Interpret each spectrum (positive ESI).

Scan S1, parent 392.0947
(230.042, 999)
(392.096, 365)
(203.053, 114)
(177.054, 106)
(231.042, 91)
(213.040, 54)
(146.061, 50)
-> Likely formula C16H19NO9 ([M+Na]+, ion C16H19NNaO9+). Retention 0.6 min.
Peak assignments: 177.054 = C10H9O3+; 213.040 = C9H9O6+ loss of C7H10NNaO3; 230.042 = C10H9NNaO4+ loss of C6H10O5; 392.096 = C16H19NNaO9+ precursor
Structure candidates for C16H19NO9 [M+Na]+, most likely first: 0.16 O=C(O)CC1(OC2OC(CO)C(O)C(O)C2O)C(=O)Nc2ccccc21; 0.84 not listed

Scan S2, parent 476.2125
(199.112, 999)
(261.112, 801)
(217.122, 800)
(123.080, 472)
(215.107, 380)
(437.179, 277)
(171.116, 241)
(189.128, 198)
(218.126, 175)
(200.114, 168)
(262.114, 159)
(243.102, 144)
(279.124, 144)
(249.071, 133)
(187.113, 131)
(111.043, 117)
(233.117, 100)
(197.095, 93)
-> Likely formula C21H30O11 ([M+NH4]+, ion C21H34NO11+). Retention 1.9 min.
Peak assignments: 111.043 = C6H7O2+; 123.080 = C8H11O+; 171.116 = C13H15+; 199.112 = C14H15O+; 217.122 = C14H17O2+; 233.117 = C14H17O3+; 243.102 = C15H15O3+; 261.112 = C15H17O4+; 279.124 = C18H17NO2+•
Structure candidates for C21H30O11 [M+NH4]+, most likely first: 0.20 CC(C=CC1(O)C2(C)CC(OC3OC(CO)C(O)C(O)C3O)CC1(C)C(=O)O2)=CC(=O)O; 0.15 CC1C(OC2OC(CO)C(O)C(O)C2O)CCC2(C)C(O)c3ccoc3C(O)(C(=O)O)C12; 0.14 CC(C=CC1(O)C2(C)CC(OCC3OC(O)C(O)C(O)C3O)CC1(C)C(=O)O2)=CC(=O)O; 0.51 not listed

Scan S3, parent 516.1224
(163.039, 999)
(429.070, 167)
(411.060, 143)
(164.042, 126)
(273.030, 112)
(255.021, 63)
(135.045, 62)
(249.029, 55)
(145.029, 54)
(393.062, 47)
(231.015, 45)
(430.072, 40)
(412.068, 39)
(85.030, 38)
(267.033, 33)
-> No annotation. Retention 2.2 min.

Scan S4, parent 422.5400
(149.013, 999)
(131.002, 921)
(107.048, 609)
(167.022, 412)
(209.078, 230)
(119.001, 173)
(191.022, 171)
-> Not annotated. Retention 1.7 min.

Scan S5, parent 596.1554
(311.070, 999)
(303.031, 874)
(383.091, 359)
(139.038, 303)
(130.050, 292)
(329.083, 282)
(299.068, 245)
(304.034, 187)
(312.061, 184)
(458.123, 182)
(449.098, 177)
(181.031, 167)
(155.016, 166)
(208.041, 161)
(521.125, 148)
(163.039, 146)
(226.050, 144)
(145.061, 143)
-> Likely formula C25H29N3O12S ([M+H]+, ion C25H30N3O12S+). Likely class: Carboxylic acids and derivatives. Retention 0.9 min.
Peak assignments: 130.050 = C5H8NO3+; 139.038 = C7H7O3+; 145.061 = C5H9N2O3+; 155.016 = C7H7O2S+; 163.039 = C9H7O3+; 181.031 = C9H9O2S+; 312.061 = C15H10N3O5+; 521.125 = C22H23N3O12+•
Structure candidates for C25H29N3O12S [M+H]+, most likely first: 0.09 NC(CCC(=O)NC(CSc1c(C2Oc3cc(O)cc(O)c3CC2O)ccc(O)c1O)C(=O)NCC(=O)O)C(=O)O (in silico); 0.06 NC(CCC(=O)NC(CSc1cc(C2Oc3cc(O)cc(O)c3CC2O)cc(O)c1O)C(=O)NCC(=O)O)C(=O)O (in silico); 0.85 not listed

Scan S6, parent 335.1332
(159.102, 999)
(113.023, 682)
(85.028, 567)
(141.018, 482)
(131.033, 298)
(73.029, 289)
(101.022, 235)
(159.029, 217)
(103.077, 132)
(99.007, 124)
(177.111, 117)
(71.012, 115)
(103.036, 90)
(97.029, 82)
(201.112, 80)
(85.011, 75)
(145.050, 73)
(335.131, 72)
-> Ion formula C14H23O9+; adduct and structure open. Retention 2.6 min.
Peak assignments: 71.012 = C3H3O2+; 73.029 = C3H5O2+; 85.028 = C4H5O2+; 99.007 = C4H3O3+; 113.023 = C5H5O3+; 131.033 = C5H7O4+; 141.018 = C6H5O4+ loss of C8H18O5; 159.102 = C8H15O3+ loss of C6H8O6; 177.111 = C8H17O4+ loss of C6H6O5; 201.112 = C10H17O4+ loss of C4H6O5; 335.131 = C14H23O9+ precursor

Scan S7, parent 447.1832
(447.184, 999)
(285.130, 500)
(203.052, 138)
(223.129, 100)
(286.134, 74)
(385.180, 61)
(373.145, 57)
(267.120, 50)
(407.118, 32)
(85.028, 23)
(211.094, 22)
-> Likely formula C18H32O11 ([M+Na]+, ion C18H32NaO11+). Retention 2.8 min.
Peak assignments: 85.028 = C4H5O2+; 203.052 = C6H12NaO6+; 211.094 = C9H16NaO4+; 267.120 = C12H20NaO5+ loss of C6H12O6; 285.130 = C12H22NaO6+ loss of C6H10O5; 373.145 = C15H26NaO9+ loss of C3H6O2; 447.184 = C18H32NaO11+ precursor

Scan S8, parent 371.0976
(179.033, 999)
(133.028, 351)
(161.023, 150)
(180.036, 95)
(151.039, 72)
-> Likely formula C16H18O10 ([M+H]+, ion C16H19O10+). Likely class: Organooxygen compounds. Retention 0.9 min.
Peak assignments: 133.028 = C8H5O2+; 151.039 = C8H7O3+; 161.023 = C9H5O3+; 179.033 = C9H7O4+ loss of C7H12O6

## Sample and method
Source given for the study: food metagenome
Instrument: maXis
This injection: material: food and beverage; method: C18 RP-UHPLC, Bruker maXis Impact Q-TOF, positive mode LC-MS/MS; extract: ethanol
Dataset: Global Foodomics dataset 3500
Accession: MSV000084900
